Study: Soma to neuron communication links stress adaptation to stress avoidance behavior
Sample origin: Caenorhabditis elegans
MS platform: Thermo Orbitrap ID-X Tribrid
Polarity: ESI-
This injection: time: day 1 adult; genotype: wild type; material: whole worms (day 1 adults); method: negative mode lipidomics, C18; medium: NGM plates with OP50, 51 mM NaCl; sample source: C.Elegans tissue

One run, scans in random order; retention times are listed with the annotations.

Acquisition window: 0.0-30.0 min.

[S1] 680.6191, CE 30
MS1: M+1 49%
+++ > 20 %: m/z 378.374 [C25H48NO-],620.599 [C40H78NO3- (C2H4O2 lost)]
++ 5–20 %: m/z 223.207 [C15H27O-],249.222 [C17H29O-],335.332 [C23H43O-],352.358 [C23H46NO-],353.342 [C23H45O2-],588.572 [C39H74NO2- (C3H8O3 lost)],590.588 [C39H76NO2- (C3H6O3 lost)],621.602
Interpretation: The ion is C42H82NO5-. Estimated probability 1.00. It comes off at 18.3 min.

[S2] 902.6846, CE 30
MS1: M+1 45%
+++ > 20 %: m/z 168.043 [C4H11NO4P-],281.248 [C18H33O2-],829.680
++ 5–20 %: m/z 339.326 [C22H43O2-],828.650 [C47H91NO8P- (C3H6O2 lost)]
Interpretation: Lipid: PC 18:1_22:0 (C48H94NO8P, [M+CH3COO]-). It comes off at 18.0 min.

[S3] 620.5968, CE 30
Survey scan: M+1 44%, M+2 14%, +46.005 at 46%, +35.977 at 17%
+++ > 20 %: m/z 223.207 [C15H27O-],249.222 [C17H29O-],335.332 [C23H43O-],352.358 [C23H46NO-],378.374 [C25H48NO-],590.588 [C39H76NO2- (CH2O lost)],620.599 [precursor]
++ 5–20 %: m/z 353.342 [C23H45O2-],394.369 [C25H48NO2-],588.573 [C39H74NO2- (CH4O lost)]
Interpretation: The ion is C40H78NO3-. Estimated probability 0.98. It comes off at 18.3 min.

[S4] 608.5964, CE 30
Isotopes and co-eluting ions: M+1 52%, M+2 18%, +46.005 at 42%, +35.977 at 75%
+++ > 20 %: m/z 364.358 [C24H46NO-],608.599 [precursor]
++ 5–20 %: m/z 225.222 [C15H29O-],321.316 [C22H41O-],339.326 [C22H43O2-],380.353 [C24H46NO2-],560.578 [C38H74NO- (CH4O2 lost)],576.572 [C38H74NO2- (CH4O lost)]
+ ≤ 5 %: m/z 338.343 [C22H44NO-],365.362
Interpretation: The ion is C39H78NO3-. Estimated probability 0.99. It comes off at 18.2 min.

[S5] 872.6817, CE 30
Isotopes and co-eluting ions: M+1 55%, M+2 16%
+++ > 20 %: m/z 101.024 [C4H5O3-],113.024 [C5H5O3-],119.035 [C4H7O4-],632.598 [C41H78NO3-],650.610 [C41H80NO4-],812.662 [C47H90NO9- (C2H4O2 lost)]
++ 5–20 %: m/z 179.056 [C6H11O6-],266.249 [C17H32NO-],408.384 [C26H50NO2-],813.664
Interpretation: Likely formula C47H91NO9 ([M+CH3COO]-, ion C49H94NO11-). Estimated probability 0.99. It comes off at 17.4 min.

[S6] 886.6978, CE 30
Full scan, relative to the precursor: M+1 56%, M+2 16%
+++ > 20 %: m/z 101.024 [C4H5O3-],113.024 [C5H5O3-],119.035 [C4H7O4-],646.615 [C42H80NO3-],664.624 [C42H82NO4-],826.677 [C48H92NO9- (C2H4O2 lost)]
++ 5–20 %: m/z 179.056 [C6H11O6-],422.401 [C27H52NO2-],647.615,827.684
Interpretation: Likely formula C48H93NO9 ([M+CH3COO]-, ion C50H96NO11-). Estimated probability 0.98. It comes off at 17.7 min.

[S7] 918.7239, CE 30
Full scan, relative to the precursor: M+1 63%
+++ > 20 %: m/z 101.024 [C4H5O3-],113.024 [C5H5O3-],119.035 [C4H7O4-],179.056 [C6H11O6-],438.394 [C27H52NO3-],466.426 [C29H56NO3-],696.648,858.704 [C49H96NO10- (C2H4O2 lost)]
++ 5–20 %: m/z 143.035 [C6H7O4-],859.709
Interpretation: Likely formula C49H97NO10 ([M+CH3COO]-, ion C51H100NO12-). Estimated probability 0.94. It comes off at 18.0 min.

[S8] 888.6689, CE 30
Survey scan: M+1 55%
+++ > 20 %: m/z 168.043 [C4H11NO4P-],281.248 [C18H33O2-],815.664
++ 5–20 %: m/z 325.311 [C21H41O2-],814.631 [C46H89NO8P- (C3H6O2 lost)]
Interpretation: Level 3: PC 18:1_21:0 | C47H92NO8P | [M+CH3COO]-. It comes off at 17.4 min.

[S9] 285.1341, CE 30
+++ > 20 %: m/z 59.014 [C2H3O2-],77.072,87.009 [C3H3O3-],121.029 [C7H5O2-],146.994 [C4H3O6-],191.139,285.135 [precursor]
Interpretation: The ion is C14H21O6-. Estimated probability 0.99. It comes off at 17.6 min.

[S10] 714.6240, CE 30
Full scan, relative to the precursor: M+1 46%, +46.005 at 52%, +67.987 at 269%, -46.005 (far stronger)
+++ > 20 %: m/z 668.619 [C41H82NO5- (CH2O2 lost)]
++ 5–20 %: m/z 86.081,121.945,383.356 [C27H45N-•],426.393,438.394 [C27H52NO3-],669.628
Interpretation: The ion is C42H84NO7-. Estimated probability 1.00. It comes off at 17.9 min.

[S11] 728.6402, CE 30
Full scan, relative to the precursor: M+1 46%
+++ > 20 %: m/z 668.620 [C41H82NO5- (C2H4O2 lost)]
++ 5–20 %: m/z 383.353 [C24H47O3-],426.395 [C26H52NO3-],438.395 [C27H52NO3-],669.624
Interpretation: Likely formula C41H83NO5 ([M+CH3COO]-, ion C43H86NO7-). Estimated probability 0.99. It comes off at 17.8 min.

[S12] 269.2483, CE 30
+++ > 20 %: m/z 269.249 [precursor]
++ 5–20 %: m/z 59.014 [C2H3O2-],117.910,225.186 [C14H25O2- (C3H8 lost)]
Interpretation: The ion is C17H33O2-. May be an in-source fragment. Estimated probability 0.98. It comes off at 18.4 min.

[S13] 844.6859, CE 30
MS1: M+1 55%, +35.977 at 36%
+++ > 20 %: m/z 89.024 [C3H5O3-],101.024 [C4H5O3-],113.024 [C5H5O3-],119.035 [C4H7O4-],452.411 [C28H54NO3-],844.688 [precursor]
++ 5–20 %: m/z 179.056 [C6H11O6-],397.370 [C28H47N-•],453.415,682.636 [C42H84NO5-]
Interpretation: Likely formula C48H95NO10 ([M-H]-, ion C48H94NO10-). Estimated probability 0.96. It comes off at 17.5 min.

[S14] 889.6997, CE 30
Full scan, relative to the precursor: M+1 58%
+++ > 20 %: m/z 168.043 [C4H11NO4P-],815.664 [C46H92N2O7P- (C3H6O2 lost)]
++ 5–20 %: m/z 816.667
Interpretation: [M+CH3COO]- of SM 42:1;O3, C47H95N2O7P. Estimated probability 0.96. It comes off at 17.4 min.

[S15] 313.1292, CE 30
+++ > 20 %: m/z 59.014 [C2H3O2-],87.009 [C3H3O3-],91.022,204.907
Interpretation: The ion is C15H21O7-. Another ion of the same compound would help confirm this. Estimated probability 0.90. It comes off at 18.1 min.

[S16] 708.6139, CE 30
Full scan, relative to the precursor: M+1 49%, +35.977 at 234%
+++ > 20 %: m/z 648.594 [C41H78NO4- (C2H4O2 lost)]
++ 5–20 %: m/z 406.371,600.576,649.596
+ ≤ 5 %: m/z 254.248 [C16H32NO-],335.332 [C23H43O-],381.339
Interpretation: [M+CH3COO]- of Cer 41:2;O3, C41H79NO4. Estimated probability 0.95. It comes off at 17.3 min.

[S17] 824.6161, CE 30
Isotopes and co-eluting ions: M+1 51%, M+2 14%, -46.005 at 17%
+++ > 20 %: m/z 305.248 [C20H33O2-],339.327 [C22H43O2-]
++ 5–20 %: m/z 824.618 [precursor]
+ ≤ 5 %: m/z 306.253,536.370
Interpretation: [M-H]- of PE 20:3_22:0, C47H88NO8P (rule-based lipid annotation). It comes off at 17.7 min.

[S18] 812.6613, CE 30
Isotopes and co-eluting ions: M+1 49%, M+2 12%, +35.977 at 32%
+++ > 20 %: m/z 89.024 [C3H5O3-],101.024 [C4H5O3-],113.024 [C5H5O3-],119.035 [C4H7O4-],632.599 [C41H78NO3-],650.609 [C41H80NO4-],812.662 [precursor]
++ 5–20 %: m/z 266.249 [C17H32NO-],337.348 [C23H45O-],408.384 [C26H50NO2-]
Interpretation: [M-H]- of HexCer 41:1;O3, C47H91NO9. Estimated probability 0.98. It comes off at 17.3 min.

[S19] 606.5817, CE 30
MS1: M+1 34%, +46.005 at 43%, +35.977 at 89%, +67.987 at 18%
+++ > 20 %: m/z 223.207 [C15H27O-],249.222 [C17H29O-],321.316 [C22H41O-],338.343 [C22H44NO-],364.358 [C24H46NO-],576.573 [C38H74NO2- (CH2O lost)],606.583 [precursor]
++ 5–20 %: m/z 339.326 [C22H43O2-],380.353 [C24H46NO2-],574.557 [C38H72NO2- (CH4O lost)]
Interpretation: The ion is C39H76NO3-. Estimated probability 1.00. It comes off at 17.7 min.

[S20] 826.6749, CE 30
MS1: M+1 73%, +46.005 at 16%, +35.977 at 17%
+++ > 20 %: m/z 89.024 [C3H5O3-],101.024 [C4H5O3-],113.024 [C5H5O3-],119.035 [C4H7O4-],422.401 [C27H52NO2-],646.614 [C42H80NO3-],664.624 [C42H82NO4-],826.678 [precursor]
++ 5–20 %: m/z 351.363 [C24H47O-],647.618
Interpretation: Likely formula C48H93NO9 ([M-H]-, ion C48H92NO9-). Estimated probability 0.98. It comes off at 17.9 min.

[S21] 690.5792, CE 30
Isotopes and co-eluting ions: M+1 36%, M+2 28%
+++ > 20 %: m/z 654.603 [C40H80NO5- (HCl lost)]
++ 5–20 %: m/z 369.339,654.471,655.606
+ ≤ 5 %: m/z 197.921,500.207
Interpretation: [M+Cl]- of Cer 40:0;O4, C40H81NO5. Estimated probability 0.92. It comes off at 17.3 min.

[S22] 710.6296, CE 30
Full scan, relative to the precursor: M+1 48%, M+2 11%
+++ > 20 %: m/z 650.609 [C41H80NO4- (C2H4O2 lost)]
++ 5–20 %: m/z 408.384 [C26H50NO2-],651.612
+ ≤ 5 %: m/z 254.249 [C16H32NO-],602.588 [C40H76NO2-]
Interpretation: The ion is C43H84NO6-. Estimated probability 1.00. It comes off at 18.3 min.

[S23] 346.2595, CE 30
+++ > 20 %: m/z 59.014 [C2H3O2-]
++ 5–20 %: m/z 55.056 [C4H7-],146.826,211.247,305.190
Interpretation: The ion is C18H36NO5-. Estimated probability 0.97. It comes off at 18.2 min.

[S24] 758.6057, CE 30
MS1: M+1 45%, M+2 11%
+++ > 20 %: m/z 281.249 [C18H33O2-],295.264 [C19H35O2-],309.280 [C20H37O2-],758.606 [precursor]
++ 5–20 %: m/z 310.283,466.331 [C23H49NO6P-]
+ ≤ 5 %: m/z 448.319 [C23H47NO5P-]
Interpretation: The ion is C43H85NO7P-. Estimated probability 0.94. It comes off at 17.9 min.

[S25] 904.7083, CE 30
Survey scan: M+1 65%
+++ > 20 %: m/z 101.024 [C4H5O3-],113.024 [C5H5O3-],119.035 [C4H7O4-],452.411 [C28H54NO3-],682.633,844.687 [C48H94NO10- (C2H4O2 lost)]
++ 5–20 %: m/z 161.046 [C6H9O5-],179.056 [C6H11O6-],453.415,845.693
Interpretation: Likely formula C48H95NO10 ([M+CH3COO]-, ion C50H98NO12-). Estimated probability 0.96. It comes off at 17.5 min.

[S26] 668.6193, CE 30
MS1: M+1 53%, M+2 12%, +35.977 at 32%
+++ > 20 %: m/z 383.353 [C24H47O3-],668.620 [precursor]
++ 5–20 %: m/z 241.217 [C15H29O2-],253.217 [C16H29O2-],337.348 [C23H45O-],382.369 [C24H48NO2-],426.395 [C26H52NO3-],438.395 [C27H52NO3-]
+ ≤ 5 %: m/z 408.383,650.612
Interpretation: The ion is C41H82NO5-. Likely class: Sphingolipids. Estimated probability 1.00. It comes off at 17.7 min.

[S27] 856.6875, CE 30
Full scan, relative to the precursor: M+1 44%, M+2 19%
+++ > 20 %: m/z 101.025 [C4H5O3-],113.025 [C5H5O3-],119.035 [C4H7O4-],634.615 [C41H80NO3-],796.672
++ 5–20 %: m/z 163.174,179.056 [C6H11O6-],392.392,408.385 [C26H50NO2-]
Interpretation: Likely formula C47H91NO8 ([M+CH3COO]-, ion C49H94NO10-). Estimated probability 0.96. It comes off at 17.7 min.

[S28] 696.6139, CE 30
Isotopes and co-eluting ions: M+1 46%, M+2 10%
+++ > 20 %: m/z 636.594 [C40H78NO4- (C2H4O2 lost)]
++ 5–20 %: m/z 394.369 [C25H48NO2-],588.573 [C39H74NO2-],637.597
+ ≤ 5 %: m/z 254.249 [C16H32NO-],323.332 [C22H43O-]
Interpretation: The ion is C42H82NO6-. Estimated probability 1.00. It comes off at 17.7 min.

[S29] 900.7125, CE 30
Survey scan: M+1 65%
+++ > 20 %: m/z 101.024 [C4H5O3-],113.024 [C5H5O3-],119.035 [C4H7O4-],179.056 [C6H11O6-],660.630 [C43H82NO3-],661.631,678.639 [C43H84NO4-],840.693 [C49H94NO9- (C2H4O2 lost)],841.694
++ 5–20 %: m/z 436.412
Interpretation: Likely formula C49H95NO9 ([M+CH3COO]-, ion C51H98NO11-). Likely class: Sphingolipids. Estimated probability 0.99. It comes off at 18.3 min.

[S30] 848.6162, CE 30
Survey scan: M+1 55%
+++ > 20 %: m/z 168.043 [C4H11NO4P-],301.217 [C20H29O2-],367.358 [C24H47O2-]
++ 5–20 %: m/z 140.012 [C2H7NO4P-],196.038 [C5H11NO5P-],257.227 [C19H29-],361.133,362.133,621.497,799.667
Interpretation: Fragments are those of a phosphatidylethanolamine. Mass fits PE 20:5_24:0, C49H88NO8P, as [M-H]-. It comes off at 17.7 min.

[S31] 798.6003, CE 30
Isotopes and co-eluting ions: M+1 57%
+++ > 20 %: m/z 279.233 [C18H31O2-],339.327 [C22H43O2-]
++ 5–20 %: m/z 280.238,798.601 [precursor]
+ ≤ 5 %: m/z 140.011 [C2H7NO4P-],536.373 [C27H55NO7P-]
Interpretation: Lipid: PE 18:2_22:0 (C45H86NO8P, [M-H]-). It comes off at 17.4 min.

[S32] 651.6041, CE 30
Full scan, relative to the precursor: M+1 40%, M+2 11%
+++ > 20 %: m/z 591.584 [C38H75N2O2- (C2H4O2 lost)]
++ 5–20 %: m/z 325.323 [C20H41N2O-],592.581,651.611 [precursor]
Interpretation: Likely formula C38H76N2O2 ([M+CH3COO]-, ion C40H79N2O4-). Estimated probability 0.97. It comes off at 18.0 min.
Structure candidates for C38H76N2O2 [M+CH3COO]-, most likely first: CCCCCCCCCCCCCCCCCC(=O)NCCNC(=O)CCCCCCCCCCCCCCCCC 0.31; none of these 0.69

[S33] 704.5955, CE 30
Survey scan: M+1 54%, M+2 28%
+++ > 20 %: m/z 668.620 [C41H82NO5- (HCl lost)]
++ 5–20 %: m/z 383.354 [C24H47O3-],426.396,438.396,669.623
Interpretation: [M+Cl]- of Cer 41:0;O4, C41H83NO5. Estimated probability 0.98. It comes off at 17.9 min.
